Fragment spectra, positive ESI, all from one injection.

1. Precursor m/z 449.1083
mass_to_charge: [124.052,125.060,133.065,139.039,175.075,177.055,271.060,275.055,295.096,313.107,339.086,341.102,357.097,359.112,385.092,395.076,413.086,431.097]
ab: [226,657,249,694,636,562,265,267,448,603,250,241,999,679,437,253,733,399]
ann: ["C7H8O2+•","C7H9O2+","C9H9O+","C7H7O3+","C11H11O2+","C10H9O3+","C15H11O5+","C14H11O6+","C18H15O4+","C18H17O5+","C19H15O6+","C19H17O6+","C19H17O7+ (C2H4O4 lost)","C19H19O7+ (C2H2O4 lost)","C20H17O8+ (CH2O2 + H2O lost)","C21H15O8+ (3 H2O lost)","C21H17O9+ (2 H2O lost)","C21H19O10+ (H2O lost)"]
Result: Composition C21H21O11+; not identified further. Estimated probability 1.00. tR 37.4 min.

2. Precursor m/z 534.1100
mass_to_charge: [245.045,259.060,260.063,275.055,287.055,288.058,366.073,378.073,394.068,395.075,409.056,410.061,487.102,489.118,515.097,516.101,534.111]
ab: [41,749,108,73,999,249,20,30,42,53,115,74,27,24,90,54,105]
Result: Ion C28H14F2N7O3+; neutral C28H13F2N7O3, RDBE 25; structure open. tR 38.4 min.

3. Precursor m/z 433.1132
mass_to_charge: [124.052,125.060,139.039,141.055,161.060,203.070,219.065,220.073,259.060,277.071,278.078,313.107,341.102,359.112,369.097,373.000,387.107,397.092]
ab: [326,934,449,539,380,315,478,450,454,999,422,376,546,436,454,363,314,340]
ann: ["C7H8O2+•","C7H9O2+","C7H7O3+","C7H9O3+","C10H9O2+","C12H11O3+","C12H11O4+","C12H12O4+•","C14H11O5+","C14H13O6+","C14H14O6+•","C18H17O5+","C19H17O6+ (C2H4O4 lost)","C19H19O7+ (C2H2O3 lost)","C20H17O7+ (CH2O2 + H2O lost)",null,"C20H19O8+ (CH2O2 lost)","C21H17O8+ (2 H2O lost)"]
Result: Composition C21H21O10+; not identified further. Estimated probability 0.99. tR 38.6 min.

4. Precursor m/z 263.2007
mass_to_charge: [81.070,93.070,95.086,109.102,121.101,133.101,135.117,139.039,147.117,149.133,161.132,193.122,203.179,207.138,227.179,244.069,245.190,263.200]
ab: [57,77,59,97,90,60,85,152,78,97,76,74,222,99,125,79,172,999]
ann: ["C6H9+","C7H9+","C7H11+","C8H13+","C9H13+","C10H13+","C10H15+",null,"C11H15+","C11H17+","C12H17+","C12H17O2+ (C5H10 lost)","C15H23+ (C2H4O2 lost)","C13H19O2+ (C4H8 lost)","C17H23+ (2 H2O lost)",null,"C17H25O+ (H2O lost)","C17H27O2+ (precursor)"]
Result: Composition C17H27O2+; not identified further. Estimated probability 1.00. tR 37.6 min.

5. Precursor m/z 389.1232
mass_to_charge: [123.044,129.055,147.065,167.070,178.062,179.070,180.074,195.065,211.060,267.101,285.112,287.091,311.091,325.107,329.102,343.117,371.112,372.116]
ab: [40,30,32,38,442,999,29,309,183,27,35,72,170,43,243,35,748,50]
ann: [null,null,null,null,"C10H10O3+•","C10H11O3+",null,"C10H11O4+","C10H11O5+",null,null,"C16H15O5+","C18H15O5+ (C2H6O3 lost)","C19H17O5+ (CH2O2 + H2O lost)","C18H17O6+ (C2H4O2 lost)",null,"C20H19O7+ (H2O lost)",null]
Result: Composition C20H21O8+; not identified further. Estimated probability 0.97. tR 36.7 min.
Possible structures for C20H20O8 [M+H]+ (probability): Epoxyquinol B, CC1OC2C3=C(C(=O)C4OC4C3O)C1C1C(C)OC=C3C(O)C4OC4C(=O)C321, p=32%; not listed, p=68%

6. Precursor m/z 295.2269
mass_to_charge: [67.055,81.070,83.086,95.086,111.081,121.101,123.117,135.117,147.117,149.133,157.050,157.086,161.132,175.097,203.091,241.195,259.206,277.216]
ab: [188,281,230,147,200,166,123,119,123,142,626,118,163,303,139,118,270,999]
ann: ["C5H7+","C6H9+","C6H11+","C7H11+","C7H11O+","C9H13+","C9H15+","C10H15+","C11H15+","C11H17+",null,"C8H13O3+","C12H17+",null,null,"C18H25+ (3 H2O lost)","C18H27O+ (2 H2O lost)","C18H29O2+ (H2O lost)"]
Result: Composition C18H31O3+; not identified further. Estimated probability 1.00. tR 37.6 min.

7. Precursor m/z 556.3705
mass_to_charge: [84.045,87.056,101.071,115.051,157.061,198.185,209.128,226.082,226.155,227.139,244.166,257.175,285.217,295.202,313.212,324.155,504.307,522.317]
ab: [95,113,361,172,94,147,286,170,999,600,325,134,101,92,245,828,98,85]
ann: ["C4H6NO+","C3H7N2O+","C4H9N2O+","C4H7N2O2+","C6H9N2O3+","C12H24NO+","C11H17N2O2+","C9H12N3O4+","C11H20N3O2+","C11H19N2O3+","C11H22N3O3+","C14H25O4+","C15H29N2O3+","C16H27N2O3+",null,"C15H22N3O5+",null,null]
Result: C27H50N5O7+; most likely C27H49N5O7 as [M+H]+. No structure assigned. Likely class: Carboxylic acids and derivatives. Estimated probability 0.93. tR 37.0 min.
Possible structures for C27H49N5O7 [M+H]+ (probability): CCCCCCCCCC(O)CC(=O)NC(CC(N)=O)C(=O)NC(CCC(N)=O)C(=O)NC(C=O)CC(C)C, p=46%; CC(C)CC(C=O)NC(=O)C(CCC(N)=O)NC(=O)C(CC(N)=O)NC(=O)CCCCCCCCCCCO, p=7%; CCCCCCCCCCC(O)C(=O)NC(CC(N)=O)C(=O)NC(CCC(N)=O)C(=O)NC(C=O)CC(C)C, p=5%; not listed, p=42%

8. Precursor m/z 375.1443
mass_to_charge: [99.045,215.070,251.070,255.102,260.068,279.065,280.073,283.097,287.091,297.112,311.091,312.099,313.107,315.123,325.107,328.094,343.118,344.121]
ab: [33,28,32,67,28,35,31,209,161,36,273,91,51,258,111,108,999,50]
ann: [null,null,null,"C16H15O3+",null,null,null,"C17H15O4+ (C3H8O3 lost)","C16H15O5+ (C4H8O2 lost)",null,"C18H15O5+ (C2H8O2 lost)",null,"C18H17O5+ (C2H6O2 lost)","C18H19O5+ (C2H4O2 lost)","C19H17O5+ (CH6O2 lost)","C18H16O6+•","C19H19O6+ (CH4O lost)",null]
Result: C20H23O7+; most likely C20H22O7 as [M+H]+. No structure assigned. Estimated probability 0.93. tR 38.9 min.

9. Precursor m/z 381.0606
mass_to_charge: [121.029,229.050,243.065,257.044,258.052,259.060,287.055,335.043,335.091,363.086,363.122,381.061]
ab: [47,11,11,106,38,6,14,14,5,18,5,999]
ann: ["C7H5O2+","C13H9O4+",null,"C14H9O5+","C14H10O5+•",null,null,null,null,null,null,"C20H13O8+ (precursor)"]
Result: Level 4: C20H12O8 | [M+H]+. tR 38.7 min.

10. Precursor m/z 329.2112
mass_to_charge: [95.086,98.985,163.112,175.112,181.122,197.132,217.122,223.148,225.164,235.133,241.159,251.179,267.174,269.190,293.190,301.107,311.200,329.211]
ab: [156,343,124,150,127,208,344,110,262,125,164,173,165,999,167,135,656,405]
ann: ["C7H11+",null,"C11H15O+","C12H15O+","C11H17O2+","C15H17+","C14H17O2+","C17H19+","C17H21+","C14H19O3+ (C7H10 lost)","C17H21O+ (C4H8O2 lost)","C19H23+ (C2H6O3 lost)","C19H23O+ (C2H6O2 lost)","C19H25O+ (C2H4O2 lost)","C21H25O+ (2 H2O lost)",null,"C21H27O2+ (H2O lost)","C21H29O3+ (precursor)"]
Result: Composition C21H29O3+; not identified further. Estimated probability 1.00. tR 38.0 min.

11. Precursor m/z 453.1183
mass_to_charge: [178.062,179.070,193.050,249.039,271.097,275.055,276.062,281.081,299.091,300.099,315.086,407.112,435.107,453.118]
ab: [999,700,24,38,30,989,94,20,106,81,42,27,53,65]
ann: ["C10H10O3+•","C10H11O3+",null,null,null,"C14H11O6+",null,null,"C17H15O5+",null,"C17H15O6+",null,"C24H19O8+ (H2O lost)","C24H21O9+ (precursor)"]
Result: Composition C24H21O9+; not identified further. Estimated probability 0.98. tR 37.1 min.

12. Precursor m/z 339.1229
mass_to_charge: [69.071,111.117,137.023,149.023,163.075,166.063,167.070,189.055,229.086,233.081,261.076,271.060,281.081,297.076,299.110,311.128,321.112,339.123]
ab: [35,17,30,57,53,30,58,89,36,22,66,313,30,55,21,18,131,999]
ann: ["C5H9+",null,"C7H5O3+","C8H5O3+","C10H11O2+",null,"C9H11O3+","C11H9O3+","C14H13O3+","C13H13O4+","C14H13O5+ (C6H6 lost)","C15H11O5+ (C5H8 lost)","C17H13O4+ (C3H6O lost)","C17H13O5+ (C3H6 lost)",null,"C19H19O4+ (CO lost)","C20H17O4+ (H2O lost)","C20H19O5+ (precursor)"]
Result: Composition C20H19O5+; not identified further. Estimated probability 0.99. tR 37.2 min.

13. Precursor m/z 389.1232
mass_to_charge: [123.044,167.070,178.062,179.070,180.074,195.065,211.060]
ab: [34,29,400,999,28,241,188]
ann: [null,null,"C10H10O3+•","C10H11O3+",null,"C10H11O4+","C10H11O5+"]
Result: Composition C20H21O8+; not identified further. Estimated probability 0.97. tR 37.5 min.
Possible structures for C20H20O8 [M+H]+ (probability): Epoxyquinol B, CC1OC2C3=C(C(=O)C4OC4C3O)C1C1C(C)OC=C3C(O)C4OC4C(=O)C321, p=32%; not listed, p=68%

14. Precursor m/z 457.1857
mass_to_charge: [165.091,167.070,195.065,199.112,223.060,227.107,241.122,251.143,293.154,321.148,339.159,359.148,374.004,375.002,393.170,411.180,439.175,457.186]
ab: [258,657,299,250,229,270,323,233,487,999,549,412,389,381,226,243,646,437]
ann: ["C10H13O2+","C9H11O3+","C10H11O4+","C14H15O+","C11H11O5+","C15H15O2+","C16H17O2+","C18H19O+","C20H21O2+","C21H21O3+","C21H23O4+",null,null,null,"C24H25O5+ (CH2O2 + H2O lost)","C24H27O6+ (CH2O2 lost)","C25H27O7+ (H2O lost)","C25H29O8+ (precursor)"]
Result: Composition C25H29O8+; not identified further. Estimated probability 1.00. tR 39.4 min.

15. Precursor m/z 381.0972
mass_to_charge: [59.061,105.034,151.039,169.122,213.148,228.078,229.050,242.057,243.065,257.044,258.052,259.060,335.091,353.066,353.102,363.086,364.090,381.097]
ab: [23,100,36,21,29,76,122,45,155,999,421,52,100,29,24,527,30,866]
ann: [null,"C7H5O+",null,null,null,null,"C13H9O4+",null,"C14H11O4+","C14H9O5+","C14H10O5+•","C14H11O5+","C20H15O5+ (CH2O2 lost)",null,null,"C21H15O6+ (H2O lost)",null,"C21H17O7+ (precursor)"]
Result: C21H17O7+; most likely C21H16O7 as [M+H]+. No structure assigned. Estimated probability 0.98. tR 38.0 min.

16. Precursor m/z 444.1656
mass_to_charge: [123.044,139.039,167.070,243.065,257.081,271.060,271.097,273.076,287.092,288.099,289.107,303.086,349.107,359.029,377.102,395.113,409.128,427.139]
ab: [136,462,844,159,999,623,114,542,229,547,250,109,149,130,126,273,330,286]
ann: ["C7H7O2+","C7H7O3+","C9H11O3+","C14H11O4+","C15H13O4+","C15H11O5+","C16H15O4+","C15H13O5+","C16H15O5+","C16H16O5+•","C16H17O5+","C16H15O6+","C21H17O5+ (C2H9NO3 lost)",null,"C22H17O6+ (CH9NO2 lost)","C22H19O7+ (CH7NO lost)","C23H21O7+ (H2O + NH3 lost)","C23H23O8+ (NH3 lost)"]
Result: C23H26NO8+; most likely C23H22O8 as [M+NH4]+. No structure assigned. Estimated probability 0.99. tR 39.4 min.

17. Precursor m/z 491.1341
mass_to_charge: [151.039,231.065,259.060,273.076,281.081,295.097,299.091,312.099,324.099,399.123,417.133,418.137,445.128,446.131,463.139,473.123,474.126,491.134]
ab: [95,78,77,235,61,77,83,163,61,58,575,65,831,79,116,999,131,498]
ann: ["C8H7O3+","C13H11O4+","C14H11O5+","C15H13O5+","C17H13O4+","C18H15O4+","C17H15O5+","C18H16O5+•",null,"C25H19O5+ (C2H4O4 lost)","C25H21O6+ (C2H2O3 lost)",null,"C26H21O7+ (CH2O2 lost)",null,"C26H23O8+ (CO lost)","C27H21O8+ (H2O lost)",null,"C27H23O9+ (precursor)"]
Result: Composition C27H23O9+; not identified further. Estimated probability 0.98. tR 38.2 min.

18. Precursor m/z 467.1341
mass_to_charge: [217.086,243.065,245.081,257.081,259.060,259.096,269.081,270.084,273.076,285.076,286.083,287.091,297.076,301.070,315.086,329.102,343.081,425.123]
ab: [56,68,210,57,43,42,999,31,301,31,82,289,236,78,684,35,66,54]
ann: ["C13H13O3+","C14H11O4+","C14H13O4+","C15H13O4+","C14H11O5+","C15H15O4+","C16H13O4+",null,"C15H13O5+",null,null,"C16H15O5+","C17H13O5+","C16H13O6+","C17H15O6+",null,"C18H15O7+","C23H21O8+ (C2H2O lost)"]
Result: Ion formula probably C25H23O9+. Estimated probability 0.65. tR 36.8 min.

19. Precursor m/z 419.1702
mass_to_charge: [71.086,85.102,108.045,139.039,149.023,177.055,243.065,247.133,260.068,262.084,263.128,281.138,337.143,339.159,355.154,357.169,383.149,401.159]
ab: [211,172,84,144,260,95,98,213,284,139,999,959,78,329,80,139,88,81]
ann: ["C5H11+","C6H13+",null,"C7H7O3+","C8H5O3+","C10H9O3+","C14H11O4+","C15H19O3+","C14H12O5+•","C14H14O5+•","C15H19O4+","C15H21O5+","C21H21O4+ (CH6O4 lost)","C21H23O4+ (CH4O4 lost)","C21H23O5+ (CH2O2 + H2O lost)","C21H25O5+ (CH2O3 lost)","C22H23O6+ (2 H2O lost)","C22H25O7+ (H2O lost)"]
Result: Composition C22H27O8+; not identified further. Estimated probability 1.00. tR 39.1 min.

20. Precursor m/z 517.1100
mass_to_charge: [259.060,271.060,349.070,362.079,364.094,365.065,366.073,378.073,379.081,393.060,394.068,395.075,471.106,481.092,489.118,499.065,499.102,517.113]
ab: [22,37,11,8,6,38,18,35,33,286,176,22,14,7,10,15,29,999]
ann: ["C14H11O5+","C15H11O5+",null,null,null,"C20H13O7+",null,"C21H14O7+•","C21H15O7+","C21H13O8+","C21H14O8+•",null,null,null,null,null,"C28H19O9+ (H2O lost)","C28H21O10+ (precursor)"]
Result: C28H21O10+; most likely C28H20O10 as [M+H]+. No structure assigned. Estimated probability 0.95. tR 38.4 min.

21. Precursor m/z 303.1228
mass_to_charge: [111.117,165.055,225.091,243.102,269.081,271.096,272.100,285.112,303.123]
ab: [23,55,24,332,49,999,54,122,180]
ann: [null,"C9H9O3+",null,"C15H15O3+ (C2H4O2 lost)","C16H13O4+ (CH6O lost)","C16H15O4+ (CH4O lost)",null,"C17H17O4+ (H2O lost)","C17H19O5+ (precursor)"]
Result: C17H19O5+; most likely C17H18O5 as [M+H]+. No structure assigned. Estimated probability 0.75. tR 37.5 min.

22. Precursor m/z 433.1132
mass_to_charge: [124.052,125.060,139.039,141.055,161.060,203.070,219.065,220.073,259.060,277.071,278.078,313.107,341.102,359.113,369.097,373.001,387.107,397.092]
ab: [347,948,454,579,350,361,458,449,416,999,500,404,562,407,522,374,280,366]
ann: ["C7H8O2+•","C7H9O2+","C7H7O3+","C7H9O3+","C10H9O2+","C12H11O3+","C12H11O4+","C12H12O4+•","C14H11O5+","C14H13O6+","C14H14O6+•","C18H17O5+","C19H17O6+ (C2H4O4 lost)","C19H19O7+ (C2H2O3 lost)","C20H17O7+ (CH2O2 + H2O lost)",null,"C20H19O8+ (CH2O2 lost)","C21H17O8+ (2 H2O lost)"]
Result: Composition C21H21O10+; not identified further. Estimated probability 0.99. tR 39.1 min.

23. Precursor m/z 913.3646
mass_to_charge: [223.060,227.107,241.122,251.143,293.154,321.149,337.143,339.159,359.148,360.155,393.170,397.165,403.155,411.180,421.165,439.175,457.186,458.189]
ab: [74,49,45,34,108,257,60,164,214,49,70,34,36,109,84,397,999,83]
ann: ["C11H11O5+","C15H15O2+","C16H17O2+",null,"C20H21O2+","C21H21O3+","C21H21O4+","C21H23O4+",null,null,"C24H25O5+",null,null,"C24H27O6+","C25H25O6+","C25H27O7+","C25H29O8+",null]
Result: Composition C50H57O16+; not identified further. Estimated probability 0.93. tR 38.4 min.

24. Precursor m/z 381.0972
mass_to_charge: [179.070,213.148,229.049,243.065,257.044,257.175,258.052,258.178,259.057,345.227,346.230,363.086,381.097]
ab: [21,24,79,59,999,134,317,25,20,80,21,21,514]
ann: [null,null,"C13H9O4+","C14H11O4+","C14H9O5+",null,"C14H10O5+•",null,null,null,null,null,"C21H17O7+ (precursor)"]
Result: C21H17O7+; most likely C21H16O7 as [M+H]+. No structure assigned. Estimated probability 0.99. tR 36.8 min.

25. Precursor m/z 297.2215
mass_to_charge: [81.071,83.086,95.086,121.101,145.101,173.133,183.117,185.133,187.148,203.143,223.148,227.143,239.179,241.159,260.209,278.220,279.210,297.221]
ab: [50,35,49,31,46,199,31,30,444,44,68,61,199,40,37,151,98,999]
ann: ["C6H9+","C6H11+","C7H11+","C9H13+","C11H13+","C13H17+","C14H15+","C14H17+","C14H19+","C14H19O+ (C7H10 lost)","C17H19+ (C4H10O lost)","C16H19O+ (C5H10 lost)","C18H23+ (C3H6O lost)","C17H21O+ (C4H8 lost)",null,null,null,"C21H29O+ (precursor)"]
Result: Composition C21H29O+; not identified further. Estimated probability 0.99. tR 37.9 min.

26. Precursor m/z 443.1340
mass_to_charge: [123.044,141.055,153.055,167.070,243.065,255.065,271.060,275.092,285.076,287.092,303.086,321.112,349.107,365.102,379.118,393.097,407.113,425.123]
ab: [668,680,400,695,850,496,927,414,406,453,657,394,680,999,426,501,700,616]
ann: ["C7H7O2+","C7H9O3+","C8H9O3+","C9H11O3+","C14H11O4+","C15H11O4+","C15H11O5+","C15H15O5+","C16H13O5+","C16H15O5+","C16H15O6+","C20H17O4+","C21H17O5+ (C2H6O4 lost)","C21H17O6+ (C2H6O3 lost)","C22H19O6+ (CH2O2 + H2O lost)","C22H17O7+ (CH6O2 lost)","C23H19O7+ (2 H2O lost)","C23H21O8+ (H2O lost)"]
Result: Composition C23H23O9+; not identified further. Estimated probability 0.99. tR 38.3 min.

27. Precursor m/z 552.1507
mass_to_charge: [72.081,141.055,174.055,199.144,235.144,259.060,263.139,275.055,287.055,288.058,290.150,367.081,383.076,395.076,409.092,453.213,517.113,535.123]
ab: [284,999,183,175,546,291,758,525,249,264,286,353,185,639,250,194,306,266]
ann: [null,"C7H9O3+","C10H8NO2+",null,null,"C14H11O5+",null,"C14H11O6+","C15H11O6+",null,null,"C20H15O7+","C20H15O8+","C21H15O8+","C22H17O8+",null,"C28H21O10+ (H2O + NH3 lost)","C28H23O11+ (NH3 lost)"]
Result: Composition C28H26NO11+; not identified further. Estimated probability 0.99. tR 38.7 min.

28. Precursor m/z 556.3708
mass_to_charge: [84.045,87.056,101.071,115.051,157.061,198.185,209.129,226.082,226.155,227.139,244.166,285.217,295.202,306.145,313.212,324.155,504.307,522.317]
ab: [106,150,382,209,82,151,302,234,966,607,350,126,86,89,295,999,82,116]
ann: ["C4H6NO+","C3H7N2O+","C4H9N2O+","C4H7N2O2+","C6H9N2O3+","C12H24NO+","C11H17N2O2+","C9H12N3O4+","C11H20N3O2+","C11H19N2O3+","C11H22N3O3+","C15H29N2O3+","C16H27N2O3+",null,"C16H29N2O4+","C15H22N3O5+",null,null]
Result: C27H50N5O7+; most likely C27H49N5O7 as [M+H]+. No structure assigned. Likely class: Carboxylic acids and derivatives. Estimated probability 0.93. tR 38.0 min.
Possible structures for C27H49N5O7 [M+H]+ (probability): CCCCCCCCCC(O)CC(=O)NC(CC(N)=O)C(=O)NC(CCC(N)=O)C(=O)NC(C=O)CC(C)C, p=46%; CC(C)CC(C=O)NC(=O)C(CCC(N)=O)NC(=O)C(CC(N)=O)NC(=O)CCCCCCCCCCCO, p=7%; CCCCCCCCCCC(O)C(=O)NC(CC(N)=O)C(=O)NC(CCC(N)=O)C(=O)NC(C=O)CC(C)C, p=5%; not listed, p=42%

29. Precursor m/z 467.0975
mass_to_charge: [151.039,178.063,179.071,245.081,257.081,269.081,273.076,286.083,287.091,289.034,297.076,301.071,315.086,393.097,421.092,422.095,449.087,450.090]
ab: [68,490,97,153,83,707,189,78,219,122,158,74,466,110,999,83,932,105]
ann: ["C8H7O3+","C10H10O3+•","C10H11O3+","C14H13O4+","C15H13O4+","C16H13O4+","C15H13O5+",null,"C16H15O5+","C14H9O7+","C17H13O5+","C16H13O6+","C17H15O6+","C22H17O7+ (C2H2O3 lost)","C23H17O8+ (CH2O2 lost)",null,"C24H17O9+ (H2O lost)",null]
Result: C24H19O10+; most likely C24H18O10 as [M+H]+. No structure assigned. Estimated probability 0.94. tR 37.7 min.

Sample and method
Source: Aspergillus nidulans
MS platform: Q Exactive
Study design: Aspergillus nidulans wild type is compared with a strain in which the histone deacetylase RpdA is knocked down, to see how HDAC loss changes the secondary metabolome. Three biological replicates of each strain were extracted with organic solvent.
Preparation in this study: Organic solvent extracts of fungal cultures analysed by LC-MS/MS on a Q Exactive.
Genotype: rpdA knockdown
Strain: FGSC A4
Extract: organic solvent extract
Data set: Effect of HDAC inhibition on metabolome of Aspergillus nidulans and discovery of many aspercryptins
